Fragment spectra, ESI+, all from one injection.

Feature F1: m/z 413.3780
Top, over 60%: 149.096 [C10H13O+]; 189.128 [C13H17O+] | Mid, 5 to 25%: 150.100; 175.112 [C12H15O+]; 190.131; 203.143 [C14H19O+] | Low, up to 5%: 413.378 [C29H49O+ precursor]
Call: Ion formula C29H49O+; adduct and structure open. Confidence 1.00. RT 6.6 min.

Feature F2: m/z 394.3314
Top, over 60%: 86.097 [C5H12N+]; 132.102 [C6H14NO2+] | Mid, 5 to 25%: 69.070; 81.070 [C6H9+]; 89.060; 95.086 [C7H11+]; 97.101 [C7H13+]; 109.101 [C8H13+]; 133.086; 195.123
Call: Tentative: FA 18:2 amide of leucine (C24H43NO3, [M+H]+). Double-bond position and branching are not determined. Compound class: N-acyl amide. RT 6.7 min.

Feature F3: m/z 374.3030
Top, over 60%: 374.303 [C22H41NNaO2+ precursor] | Mid, 5 to 25%: 149.096 [C10H13O+] | Low, up to 5%: 81.070 [C6H9+]; 91.888; 95.086 [C7H11+]; 97.065 [C6H9O+]; 99.044 [C5H7O2+]; 109.101 [C8H13+]; 123.081 [C8H11O+]; 150.100
Call: Ion formula C22H41NNaO2+; adduct and structure open. Another ion of the same compound would help confirm this. Confidence 0.97. RT 6.3 min.

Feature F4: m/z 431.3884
Top, over 60%: 149.096 [C10H13O+]; 189.128 [C13H17O+] | Mid, 5 to 25%: 90.977; 119.086 [C9H11+]; 150.100; 158.964; 175.112 [C12H15O+]; 190.131; 203.143 [C14H19O+]; 226.952
Call: Ion formula C29H51O2+; adduct and structure open. Confidence 0.96. RT 6.6 min.

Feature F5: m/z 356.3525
Top, over 60%: 338.342 [C22H44NO+] | High, 25 to 60%: 57.070 [C4H9+]; 69.070 [C5H9+]; 81.070 [C6H9+]; 83.086 [C6H11+]; 95.086 [C7H11+]; 97.101 [C7H13+]; 109.101 [C8H13+]; 321.316 [C22H41O+]; 339.345
Call: C22H46NO2+; most likely C22H45NO2 as [M+H]+. No structure assigned. Likely class: Fatty Acyls. Confidence 0.92. RT 6.5 min.

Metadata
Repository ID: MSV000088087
